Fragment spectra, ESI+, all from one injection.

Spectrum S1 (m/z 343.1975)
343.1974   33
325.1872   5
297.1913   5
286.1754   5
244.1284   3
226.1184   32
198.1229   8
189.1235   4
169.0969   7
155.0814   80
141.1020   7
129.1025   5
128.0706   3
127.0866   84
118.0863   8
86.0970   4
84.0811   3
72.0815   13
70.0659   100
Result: Ion C15H27N4O5+, likely [M+H]+ of C15H26N4O5; structure open. (p = 0.95). Retention time: 0.7 min.
Peaks:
  m/z 70.0659 C4H8N+
  m/z 72.0815 C4H10N+
  m/z 86.0970 C5H12N+
  m/z 118.0863 C5H12NO2+
  m/z 127.0866 C6H11N2O+
  m/z 129.1025 C6H13N2O+
  m/z 141.1020 C7H13N2O+
  m/z 155.0814 C7H11N2O2+
  m/z 169.0969 C8H13N2O2+
  m/z 189.1235 C8H17N2O3+
  m/z 226.1184 C10H16N3O3+
  m/z 325.1872 C15H25N4O4+
  m/z 343.1974 C15H27N4O5+ (precursor)

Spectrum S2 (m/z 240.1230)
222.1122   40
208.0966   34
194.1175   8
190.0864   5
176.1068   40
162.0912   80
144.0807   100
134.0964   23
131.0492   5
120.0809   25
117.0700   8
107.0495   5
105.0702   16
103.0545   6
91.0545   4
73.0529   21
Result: Ion C12H18NO4+, likely [M+H]+ of C12H17NO4; structure open. Class: Carboxylic acids and derivatives. (p = 0.99). Retention time: 0.7 min.
Structure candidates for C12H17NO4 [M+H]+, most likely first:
  COC(O)CNC(Cc1ccccc1)C(=O)O (in silico) (16%)
  none of these (84%)
Peaks:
  m/z 103.0545 C8H7+
  m/z 105.0702 C8H9+
  m/z 107.0495 C7H7O+
  m/z 117.0700 C9H9+
  m/z 120.0809 C8H10N+
  m/z 131.0492 C9H7O+
  m/z 134.0964 C9H12N+
  m/z 144.0807 C10H10N+
  m/z 162.0912 C10H12NO+
  m/z 176.1068 C11H14NO+
  m/z 190.0864 C11H12NO2+
  m/z 194.1175 C11H16NO2+
  m/z 208.0966 C11H14NO3+
  m/z 222.1122 C12H16NO3+

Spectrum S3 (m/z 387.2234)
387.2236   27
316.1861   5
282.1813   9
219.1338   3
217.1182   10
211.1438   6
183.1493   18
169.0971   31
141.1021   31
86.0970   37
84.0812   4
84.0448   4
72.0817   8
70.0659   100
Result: Ion C17H31N4O6+, likely [M+H]+ of C17H30N4O6; structure open. Class: Polypeptides. (p = 0.99). Retention time: 0.6 min.
Peaks:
  m/z 70.0659 C4H8N+
  m/z 72.0817 C4H10N+
  m/z 86.0970 C5H12N+
  m/z 141.1021 C7H13N2O+
  m/z 169.0971 C8H13N2O2+
  m/z 183.1493 C10H19N2O+
  m/z 211.1438 C11H19N2O2+
  m/z 217.1182 C9H17N2O4+
  m/z 282.1813 C14H24N3O3+
  m/z 316.1861 C14H26N3O5+
  m/z 387.2236 C17H31N4O6+ (precursor)

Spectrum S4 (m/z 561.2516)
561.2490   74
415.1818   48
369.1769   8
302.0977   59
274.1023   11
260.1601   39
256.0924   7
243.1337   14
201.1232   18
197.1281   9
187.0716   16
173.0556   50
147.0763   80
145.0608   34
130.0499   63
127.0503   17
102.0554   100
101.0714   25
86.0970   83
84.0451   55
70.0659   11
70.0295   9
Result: Ion C22H37N6O11+, likely [M+H]+ of C22H36N6O11; structure open. (p = 1.00). Retention time: 0.6 min.
Peaks:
  m/z 70.0295 C3H4NO+
  m/z 70.0659 C4H8N+
  m/z 84.0451 C4H6NO+
  m/z 86.0970 C5H12N+
  m/z 101.0714 C4H9N2O+
  m/z 102.0554 C4H8NO2+
  m/z 127.0503 C5H7N2O2+
  m/z 130.0499 C5H8NO3+
  m/z 145.0608 C5H9N2O3+
  m/z 147.0763 C5H11N2O3+
  m/z 173.0556 C6H9N2O4+
  m/z 187.0716 C7H11N2O4+
  m/z 197.1281 C10H17N2O2+
  m/z 201.1232 C9H17N2O3+
  m/z 243.1337 C11H19N2O4+
  m/z 256.0924 C10H14N3O5+
  m/z 260.1601 C11H22N3O4+
  m/z 274.1023 C8H14N6O5+•
  m/z 415.1818 C17H27N4O8+
  m/z 561.2490 C22H37N6O11+ (precursor)

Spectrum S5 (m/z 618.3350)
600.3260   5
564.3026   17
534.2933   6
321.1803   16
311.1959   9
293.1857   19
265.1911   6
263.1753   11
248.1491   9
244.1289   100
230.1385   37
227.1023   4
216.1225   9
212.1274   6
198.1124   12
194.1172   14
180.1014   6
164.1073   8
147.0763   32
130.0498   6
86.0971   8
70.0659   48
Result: Ion C27H48N5O11+, likely [M+H]+ of C27H47N5O11; structure open. Class: Carboxylic acids and derivatives. (p = 0.99). Retention time: 0.7 min.
Peaks:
  m/z 70.0659 C4H8N+
  m/z 86.0971 C5H12N+
  m/z 130.0498 C5H8NO3+
  m/z 147.0763 C5H11N2O3+
  m/z 164.1073 C10H14NO+
  m/z 180.1014 C10H14NO2+
  m/z 194.1172 C11H16NO2+
  m/z 198.1124 C10H16NO3+
  m/z 216.1225 C10H18NO4+
  m/z 227.1023 C10H15N2O4+
  m/z 230.1385 C11H20NO4+
  m/z 244.1289 C10H18N3O4+
  m/z 248.1491 C11H22NO5+
  m/z 263.1753 C15H23N2O2+
  m/z 265.1911 C15H25N2O2+
  m/z 293.1857 C16H25N2O3+
  m/z 564.3026 C27H42N5O8+
  m/z 600.3260 C27H46N5O10+

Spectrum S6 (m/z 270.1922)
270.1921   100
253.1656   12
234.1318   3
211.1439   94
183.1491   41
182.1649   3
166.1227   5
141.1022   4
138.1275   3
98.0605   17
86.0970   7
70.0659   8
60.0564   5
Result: Ion C12H24N5O2+, likely [M+H]+ of C12H23N5O2; structure open. Class: Carboxylic acids and derivatives. (p = 0.99). Retention time: 0.7 min.
Structure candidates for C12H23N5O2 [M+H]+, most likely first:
  cyclo(L-Leu-Arg), CC(C)CC1NC(=O)C(CCCNC(=N)N)NC1=O (44%)
  CCC(C)C1NC(=O)C(CCCNC(=N)N)NC1=O (in silico) (7%)
  none of these (49%)
Peaks:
  m/z 70.0659 C4H8N+
  m/z 86.0970 C5H12N+
  m/z 98.0605 C5H8NO+
  m/z 141.1022 C7H13N2O+
  m/z 166.1227 C10H16NO+
  m/z 183.1491 C10H19N2O+
  m/z 211.1439 C11H19N2O2+
  m/z 253.1656 C12H21N4O2+
  m/z 270.1921 C12H24N5O2+ (precursor)

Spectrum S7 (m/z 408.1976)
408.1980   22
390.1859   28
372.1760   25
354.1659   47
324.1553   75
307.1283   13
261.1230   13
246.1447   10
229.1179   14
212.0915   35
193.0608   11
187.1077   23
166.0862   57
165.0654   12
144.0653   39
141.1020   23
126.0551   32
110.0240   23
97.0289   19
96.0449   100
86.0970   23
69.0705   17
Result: Ion C16H30N3O9+, likely [M+H]+ of C16H29N3O9; structure open. (p = 0.97). Retention time: 0.7 min.
Peaks:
  m/z 69.0705 C5H9+
  m/z 86.0970 C5H12N+
  m/z 96.0449 C5H6NO+
  m/z 97.0289 C5H5O2+
  m/z 110.0240 C5H4NO2+
  m/z 126.0551 C6H8NO2+
  m/z 141.1020 C7H13N2O+
  m/z 144.0653 C6H10NO3+
  m/z 165.0654 C8H9N2O2+
  m/z 166.0862 C9H12NO2+
  m/z 187.1077 C8H15N2O3+
  m/z 193.0608 C9H9N2O3+
  m/z 212.0915 C10H14NO4+
  m/z 229.1179 C10H17N2O4+
  m/z 246.1447 C10H20N3O4+
  m/z 261.1230 C14H17N2O3+
  m/z 307.1283 C15H19N2O5+
  m/z 324.1553 C15H22N3O5+
  m/z 354.1659 C16H24N3O6+
  m/z 372.1760 C16H26N3O7+
  m/z 408.1980 C16H30N3O9+ (precursor)

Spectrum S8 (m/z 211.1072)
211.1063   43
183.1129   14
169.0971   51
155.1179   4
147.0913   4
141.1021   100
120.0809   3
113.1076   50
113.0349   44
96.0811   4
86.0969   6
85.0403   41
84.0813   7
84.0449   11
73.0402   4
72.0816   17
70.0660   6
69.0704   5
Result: The ion is C10H15N2O3+. (p = 0.94). Retention time: 0.7 min.
Structure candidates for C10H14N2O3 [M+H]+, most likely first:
  1-acetyl-3-(2-methylpropylidene)piperazine-2,5-dione, CC(=O)N1CC(=O)NC(=CC(C)C)C1=O (16%)
  none of these (84%)
Peaks:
  m/z 69.0704 C5H9+
  m/z 70.0660 C4H8N+
  m/z 72.0816 C4H10N+
  m/z 73.0402 C2H5N2O+
  m/z 84.0449 C4H6NO+
  m/z 84.0813 C5H10N+
  m/z 85.0403 C3H5N2O+
  m/z 86.0969 C5H12N+
  m/z 113.0349 C4H5N2O2+
  m/z 113.1076 C6H13N2+
  m/z 141.1021 C7H13N2O+
  m/z 169.0971 C8H13N2O2+
  m/z 183.1129 C9H15N2O2+
  m/z 211.1063 C10H15N2O3+ (precursor)

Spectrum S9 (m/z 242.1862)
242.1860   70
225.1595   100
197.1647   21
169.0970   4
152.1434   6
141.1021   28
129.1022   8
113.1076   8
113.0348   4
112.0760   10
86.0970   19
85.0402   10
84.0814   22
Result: Ion C12H24N3O2+, likely [M+H]+ of C12H23N3O2; structure open. (p = 0.74). Retention time: 0.6 min.
Structure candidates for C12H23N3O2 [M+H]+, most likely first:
  3-(4-aminobutyl)-6-(2-methylpropyl)piperazine-2,5-dione, CC(C)CC1NC(=O)C(CCCCN)NC1=O (40%)
  3-(4-aminobutyl)-6-[(2S)-butan-2-yl]piperazine-2,5-dione, CCC(C)C1NC(=O)C(CCCCN)NC1=O (in silico) (10%)
  none of these (50%)
Peaks:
  m/z 84.0814 C5H10N+
  m/z 85.0402 C3H5N2O+
  m/z 86.0970 C5H12N+
  m/z 112.0760 C6H10NO+
  m/z 113.0348 C4H5N2O2+
  m/z 113.1076 C6H13N2+
  m/z 129.1022 C6H13N2O+
  m/z 141.1021 C7H13N2O+
  m/z 152.1434 C10H18N+
  m/z 169.0970 C8H13N2O2+
  m/z 197.1647 C11H21N2O+
  m/z 225.1595 C12H21N2O2+
  m/z 242.1860 C12H24N3O2+ (precursor)

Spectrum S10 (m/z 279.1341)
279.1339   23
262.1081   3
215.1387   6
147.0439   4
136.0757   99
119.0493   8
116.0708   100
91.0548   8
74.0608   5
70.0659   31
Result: Neutral formula C14H18N2O4 ([M+H]+); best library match tyrosyl-proline, SMILES NC(Cc1ccc(O)cc1)C(=O)N1CCCC1C(=O)O. Retention time: 0.6 min.
Peaks:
  m/z 70.0659 C4H8N+ pyrrolinium (proline/pyrrolidine immonium)
  m/z 91.0548 C7H7+ benzyl/tropylium
  m/z 116.0708 C5H10NO2+
  m/z 119.0493 C8H7O+
  m/z 136.0757 C8H10NO+ tyrosine immonium
  m/z 147.0439 C9H7O2+
  m/z 262.1081 C14H16NO4+
  m/z 279.1339 C14H19N2O4+ (precursor)

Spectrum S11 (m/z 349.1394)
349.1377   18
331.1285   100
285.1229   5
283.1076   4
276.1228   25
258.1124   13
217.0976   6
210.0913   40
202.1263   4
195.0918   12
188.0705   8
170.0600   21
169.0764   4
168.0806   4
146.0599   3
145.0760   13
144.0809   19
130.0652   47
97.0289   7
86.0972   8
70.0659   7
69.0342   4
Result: The ion is C17H21N2O6+. (p = 0.98). Retention time: 0.6 min.
Peaks:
  m/z 70.0659 C4H8N+
  m/z 86.0972 C5H12N+
  m/z 97.0289 C5H5O2+
  m/z 130.0652 C9H8N+
  m/z 144.0809 C10H10N+
  m/z 145.0760 C9H9N2+
  m/z 169.0764 C11H9N2+
  m/z 170.0600 C11H8NO+
  m/z 188.0705 C11H10NO2+
  m/z 195.0918 C13H11N2+
  m/z 210.0913 C14H12NO+
  m/z 217.0976 C12H13N2O2+
  m/z 258.1124 C15H16NO3+
  m/z 276.1228 C15H18NO4+
  m/z 285.1229 C16H17N2O3+
  m/z 331.1285 C17H19N2O5+
  m/z 349.1377 C17H21N2O6+ (precursor)

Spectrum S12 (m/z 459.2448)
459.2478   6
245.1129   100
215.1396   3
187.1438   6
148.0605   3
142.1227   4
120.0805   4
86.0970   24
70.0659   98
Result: The ion is C20H35N4O8+. (p = 0.93). Retention time: 0.6 min.
Peaks:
  m/z 70.0659 C4H8N+
  m/z 86.0970 C5H12N+
  m/z 142.1227 C8H16NO+
  m/z 187.1438 C9H19N2O2+
  m/z 245.1129 C10H17N2O5+
  m/z 459.2478 C20H35N4O8+ (precursor)

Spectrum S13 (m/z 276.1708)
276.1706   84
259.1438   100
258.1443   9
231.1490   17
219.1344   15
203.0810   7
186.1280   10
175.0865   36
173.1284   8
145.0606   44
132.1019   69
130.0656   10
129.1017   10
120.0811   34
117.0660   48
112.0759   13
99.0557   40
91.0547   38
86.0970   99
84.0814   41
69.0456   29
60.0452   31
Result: The ion is C15H22N3O2+. (p = 0.98). Retention time: 0.6 min.
Structure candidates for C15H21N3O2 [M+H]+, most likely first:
  3-(4-aminobutyl)-6-benzylpiperazine-2,5-dione, NCCCCC1NC(=O)C(Cc2ccccc2)NC1=O (11%)
  none of these (89%)
Peaks:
  m/z 60.0452 C2H6NO+
  m/z 69.0456 C3H5N2+
  m/z 84.0814 C5H10N+
  m/z 86.0970 C5H12N+
  m/z 91.0547 C7H7+
  m/z 99.0557 C4H7N2O+
  m/z 112.0759 C6H10NO+
  m/z 117.0660 C4H9N2O2+
  m/z 120.0811 C8H10N+
  m/z 129.1017 C6H13N2O+
  m/z 130.0656 C9H8N+
  m/z 132.1019 C6H14NO2+
  m/z 173.1284 C8H17N2O2+
  m/z 175.0865 C10H11N2O+
  m/z 186.1280 C13H16N+
  m/z 203.0810 C11H11N2O2+
  m/z 231.1490 C14H19N2O+
  m/z 259.1438 C15H19N2O2+
  m/z 276.1706 C15H22N3O2+ (precursor)

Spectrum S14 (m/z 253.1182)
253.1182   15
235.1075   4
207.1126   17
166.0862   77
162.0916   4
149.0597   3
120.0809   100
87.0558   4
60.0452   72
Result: [M+H]+ of C12H16N2O4: Ser-phe, NC(CO)C(=O)NC(Cc1ccccc1)C(=O)O, or an isomer much like it. (p = 0.94). Retention time: 0.7 min.
Structure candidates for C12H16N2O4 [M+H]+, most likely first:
  Ser-phe, NC(CO)C(=O)NC(Cc1ccccc1)C(=O)O (94%)
  none of these (6%)
Peaks:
  m/z 60.0452 C2H6NO+
  m/z 87.0558 C3H7N2O+
  m/z 120.0809 C8H10N+
  m/z 166.0862 C9H12NO2+
  m/z 207.1126 C11H15N2O2+
  m/z 235.1075 C12H15N2O3+
  m/z 253.1182 C12H17N2O4+ (precursor)

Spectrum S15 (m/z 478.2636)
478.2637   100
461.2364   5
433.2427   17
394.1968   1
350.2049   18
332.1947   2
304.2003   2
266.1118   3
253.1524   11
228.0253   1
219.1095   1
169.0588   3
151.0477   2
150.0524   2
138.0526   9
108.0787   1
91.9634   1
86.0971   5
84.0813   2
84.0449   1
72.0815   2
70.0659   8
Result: Ion C21H37N5NaO6+, likely [M+Na]+ of C21H37N5O6; structure open. (p = 0.98). Retention time: 0.7 min.
Peaks:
  m/z 70.0659 C4H8N+
  m/z 72.0815 C4H10N+
  m/z 84.0449 C4H6NO+
  m/z 84.0813 C5H10N+
  m/z 86.0971 C5H12N+
  m/z 108.0787 C5H11NNa+
  m/z 138.0526 C5H9NNaO2+
  m/z 150.0524 C6H9NNaO2+
  m/z 151.0477 C5H8N2NaO2+
  m/z 169.0588 C5H10N2NaO3+
  m/z 219.1095 C7H15N4O4+
  m/z 228.0253 C7H6N3O6+
  m/z 253.1524 C11H22N2NaO3+
  m/z 266.1118 C10H17N3NaO4+
  m/z 304.2003 C15H27N3NaO2+
  m/z 332.1947 C16H27N3NaO3+
  m/z 394.1968 C19H28N3O6+
  m/z 433.2427 C20H34N4NaO5+
  m/z 461.2364 C21H34N4NaO6+
  m/z 478.2637 C21H37N5NaO6+ (precursor)

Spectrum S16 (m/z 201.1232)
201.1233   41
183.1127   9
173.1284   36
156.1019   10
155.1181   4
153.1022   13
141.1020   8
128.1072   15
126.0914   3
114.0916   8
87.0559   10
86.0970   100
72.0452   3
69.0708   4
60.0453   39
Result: The ion is C9H17N2O3+. Class: Carboxylic acids and derivatives. Possibly formed in the source. (p = 1.00). Retention time: 0.6 min.
Peaks:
  m/z 60.0453 C2H6NO+
  m/z 86.0970 C5H12N+
  m/z 87.0559 C3H7N2O+
  m/z 114.0916 C6H12NO+
  m/z 128.1072 C7H14NO+
  m/z 141.1020 C7H13N2O+
  m/z 153.1022 C8H13N2O+
  m/z 155.1181 C8H15N2O+
  m/z 156.1019 C8H14NO2+
  m/z 173.1284 C8H17N2O2+
  m/z 183.1127 C9H15N2O2+
  m/z 201.1233 C9H17N2O3+ (precursor)

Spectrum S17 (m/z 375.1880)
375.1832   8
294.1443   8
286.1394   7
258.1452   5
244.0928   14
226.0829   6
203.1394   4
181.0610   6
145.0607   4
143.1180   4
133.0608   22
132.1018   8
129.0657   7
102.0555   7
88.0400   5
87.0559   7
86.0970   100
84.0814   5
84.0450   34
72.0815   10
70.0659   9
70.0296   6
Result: Ion C15H27N4O7+, likely [M+H]+ of C15H26N4O7; structure open. (p = 0.98). Retention time: 0.7 min.
Peaks:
  m/z 70.0296 C3H4NO+
  m/z 70.0659 C4H8N+
  m/z 72.0815 C4H10N+
  m/z 84.0450 C4H6NO+
  m/z 84.0814 C5H10N+
  m/z 86.0970 C5H12N+
  m/z 87.0559 C3H7N2O+
  m/z 88.0400 C3H6NO2+
  m/z 102.0555 C4H8NO2+
  m/z 129.0657 C5H9N2O2+
  m/z 132.1018 C6H14NO2+
  m/z 133.0608 C4H9N2O3+
  m/z 181.0610 C8H9N2O3+
  m/z 226.0829 C9H12N3O4+
  m/z 244.0928 C9H14N3O5+
  m/z 258.1452 C11H20N3O4+
  m/z 286.1394 C12H20N3O5+
  m/z 294.1443 C14H20N3O4+

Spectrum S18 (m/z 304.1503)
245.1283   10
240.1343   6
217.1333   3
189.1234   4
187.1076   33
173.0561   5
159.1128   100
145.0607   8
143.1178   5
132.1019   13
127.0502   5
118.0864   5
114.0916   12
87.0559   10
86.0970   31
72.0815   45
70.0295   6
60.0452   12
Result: Ion C12H22N3O6+, likely [M+H]+ of C12H21N3O6; structure open. (p = 0.95). Retention time: 0.7 min.
Structure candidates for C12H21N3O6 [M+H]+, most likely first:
  Asp-Gly-Ile, CCC(C)C(NC(=O)CNC(=O)C(N)CC(=O)O)C(=O)O (6%)
  Asp-Gly-Leu, CC(C)CC(NC(=O)CNC(=O)C(N)CC(=O)O)C(=O)O (5%)
  none of these (89%)
Peaks:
  m/z 60.0452 C2H6NO+
  m/z 70.0295 C3H4NO+
  m/z 72.0815 C4H10N+
  m/z 86.0970 C5H12N+
  m/z 87.0559 C3H7N2O+
  m/z 114.0916 C6H12NO+
  m/z 118.0864 C5H12NO2+
  m/z 127.0502 C5H7N2O2+
  m/z 132.1019 C6H14NO2+
  m/z 143.1178 C7H15N2O+
  m/z 145.0607 C5H9N2O3+
  m/z 159.1128 C7H15N2O2+
  m/z 173.0561 C6H9N2O4+
  m/z 187.1076 C8H15N2O3+
  m/z 240.1343 C11H18N3O3+

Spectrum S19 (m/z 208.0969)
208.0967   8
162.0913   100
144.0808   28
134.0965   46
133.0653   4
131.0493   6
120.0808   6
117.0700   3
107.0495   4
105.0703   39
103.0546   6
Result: The ion is C11H14NO3+. (p = 1.00). Retention time: 0.7 min.
Peaks:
  m/z 103.0546 C8H7+
  m/z 105.0703 C8H9+
  m/z 120.0808 C8H10N+
  m/z 131.0493 C9H7O+
  m/z 134.0965 C9H12N+
  m/z 144.0808 C10H10N+
  m/z 162.0913 C10H12NO+
  m/z 208.0967 C11H14NO3+ (precursor)

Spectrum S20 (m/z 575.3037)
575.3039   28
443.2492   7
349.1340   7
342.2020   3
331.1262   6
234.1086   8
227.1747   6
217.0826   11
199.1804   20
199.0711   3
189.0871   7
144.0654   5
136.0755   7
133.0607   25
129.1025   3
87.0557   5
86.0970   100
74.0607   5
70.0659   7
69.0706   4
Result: Ion C24H43N6O10+, likely [M+H]+ of C24H42N6O10; structure open. (p = 0.98). Retention time: 0.7 min.
Peaks:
  m/z 70.0659 C4H8N+
  m/z 74.0607 C3H8NO+
  m/z 86.0970 C5H12N+
  m/z 87.0557 C3H7N2O+
  m/z 133.0607 C4H9N2O3+
  m/z 136.0755 C8H10NO+
  m/z 144.0654 C6H10NO3+
  m/z 189.0871 C7H13N2O4+
  m/z 199.1804 C11H23N2O+
  m/z 234.1086 C8H16N3O5+
  m/z 331.1262 C12H19N4O7+
  m/z 443.2492 C20H35N4O7+
  m/z 575.3039 C24H43N6O10+ (precursor)

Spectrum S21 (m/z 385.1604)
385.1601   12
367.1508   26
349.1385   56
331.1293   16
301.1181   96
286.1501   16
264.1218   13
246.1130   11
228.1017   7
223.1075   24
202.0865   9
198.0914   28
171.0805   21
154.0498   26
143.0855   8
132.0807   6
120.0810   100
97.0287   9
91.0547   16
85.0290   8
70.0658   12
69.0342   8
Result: Ion C17H25N2O8+, likely [M+H]+ of C17H24N2O8; structure open. Class: Carboxylic acids and derivatives. (p = 0.98). Retention time: 0.7 min.
Structure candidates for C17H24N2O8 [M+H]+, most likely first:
  O=C(O)CNC(=O)C(Cc1ccccc1)NCC(=O)C(O)C(O)C(O)CO (in silico) (9%)
  O=C(O)CNC(=O)C(Cc1ccccc1)NCC1(O)OC(CO)C(O)C1O (in silico) (6%)
  none of these (85%)
Peaks:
  m/z 69.0342 C4H5O+
  m/z 70.0658 C4H8N+
  m/z 85.0290 C4H5O2+
  m/z 91.0547 C7H7+
  m/z 97.0287 C5H5O2+
  m/z 120.0810 C8H10N+
  m/z 132.0807 C9H10N+
  m/z 143.0855 C11H11+
  m/z 154.0498 C7H8NO3+
  m/z 171.0805 C12H11O+
  m/z 198.0914 C13H12NO+
  m/z 202.0865 C12H12NO2+
  m/z 223.1075 C11H15N2O3+
  m/z 228.1017 C14H14NO2+
  m/z 246.1130 C14H16NO3+
  m/z 301.1181 C16H17N2O4+
  m/z 331.1293 C17H19N2O5+
  m/z 367.1508 C17H23N2O7+
  m/z 385.1601 C17H25N2O8+ (precursor)

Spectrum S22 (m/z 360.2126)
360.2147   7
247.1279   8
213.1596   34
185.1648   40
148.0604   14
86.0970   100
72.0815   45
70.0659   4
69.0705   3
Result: Ion C16H30N3O6+, likely [M+H]+ of C16H29N3O6; structure open. (p = 0.99). Retention time: 0.6 min.
Structure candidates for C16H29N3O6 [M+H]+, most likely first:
  Ile-Val-Glu, CCC(C)C(N)C(=O)NC(C(=O)NC(CCC(=O)O)C(=O)O)C(C)C (48%)
  Leu-Val-Glu, CC(C)CC(N)C(=O)NC(C(=O)NC(CCC(=O)O)C(=O)O)C(C)C (6%)
  Val-Ile-Glu, CCC(C)C(NC(=O)C(N)C(C)C)C(=O)NC(CCC(=O)O)C(=O)O (4%)
  none of these (42%)
Peaks:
  m/z 70.0659 C4H8N+
  m/z 72.0815 C4H10N+
  m/z 86.0970 C5H12N+
  m/z 148.0604 C5H10NO4+
  m/z 185.1648 C10H21N2O+
  m/z 213.1596 C11H21N2O2+
  m/z 360.2147 C16H30N3O6+ (precursor)

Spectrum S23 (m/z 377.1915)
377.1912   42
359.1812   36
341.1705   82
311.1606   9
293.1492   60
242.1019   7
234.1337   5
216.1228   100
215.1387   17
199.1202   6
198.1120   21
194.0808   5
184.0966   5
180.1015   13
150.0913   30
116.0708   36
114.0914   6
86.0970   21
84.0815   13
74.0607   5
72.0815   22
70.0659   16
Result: The ion is C16H29N2O8+. Class: Carboxylic acids and derivatives. (p = 0.99). Retention time: 0.6 min.
Peaks:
  m/z 70.0659 C4H8N+
  m/z 72.0815 C4H10N+
  m/z 74.0607 C3H8NO+
  m/z 84.0815 C5H10N+
  m/z 86.0970 C5H12N+
  m/z 114.0914 C6H12NO+
  m/z 116.0708 C5H10NO2+
  m/z 150.0913 C9H12NO+
  m/z 180.1015 C10H14NO2+
  m/z 184.0966 C9H14NO3+
  m/z 194.0808 C10H12NO3+
  m/z 198.1120 C10H16NO3+
  m/z 215.1387 C10H19N2O3+
  m/z 216.1228 C10H18NO4+
  m/z 234.1337 C10H20NO5+
  m/z 242.1019 C11H16NO5+
  m/z 293.1492 C15H21N2O4+
  m/z 311.1606 C15H23N2O5+
  m/z 341.1705 C16H25N2O6+
  m/z 359.1812 C16H27N2O7+
  m/z 377.1912 C16H29N2O8+ (precursor)

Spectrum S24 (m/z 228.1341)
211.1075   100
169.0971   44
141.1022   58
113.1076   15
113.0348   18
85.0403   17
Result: Ion C10H18N3O3+, likely [M+H]+ of C10H17N3O3; structure open. (p = 0.90). Retention time: 0.7 min.
Structure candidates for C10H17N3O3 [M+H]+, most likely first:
  Cordycedipeptide A, CCC(C)C1NC(=O)C(CC(N)=O)NC1=O (39%)
  CC(C)CC1NC(=O)C(CC(N)=O)NC1=O (20%)
  none of these (41%)
Peaks:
  m/z 85.0403 C3H5N2O+
  m/z 113.0348 C4H5N2O2+
  m/z 113.1076 C6H13N2+
  m/z 141.1022 C7H13N2O+
  m/z 169.0971 C8H13N2O2+
  m/z 211.1075 C10H15N2O3+

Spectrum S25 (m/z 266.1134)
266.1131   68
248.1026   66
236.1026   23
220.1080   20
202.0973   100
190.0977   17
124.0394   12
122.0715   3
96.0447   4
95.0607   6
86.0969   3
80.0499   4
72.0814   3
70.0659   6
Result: The ion is C12H16N3O4+. (p = 0.99). Retention time: 0.7 min.
Peaks:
  m/z 70.0659 C4H8N+
  m/z 80.0499 C5H6N+
  m/z 95.0607 C5H7N2+
  m/z 124.0394 C6H6NO2+
  m/z 190.0977 C10H12N3O+
  m/z 202.0973 C11H12N3O+
  m/z 220.1080 C11H14N3O2+
  m/z 236.1026 C11H14N3O3+
  m/z 248.1026 C12H14N3O3+
  m/z 266.1131 C12H16N3O4+ (precursor)

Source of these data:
Organism: Solanum tuberosum
MS platform: Orbitrap
Study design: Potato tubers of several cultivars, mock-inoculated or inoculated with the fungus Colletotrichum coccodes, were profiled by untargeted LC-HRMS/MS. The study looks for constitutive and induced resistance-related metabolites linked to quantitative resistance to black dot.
Material: tuber skin (periderm)
Extract: methanol with 1% acetic acid
Repository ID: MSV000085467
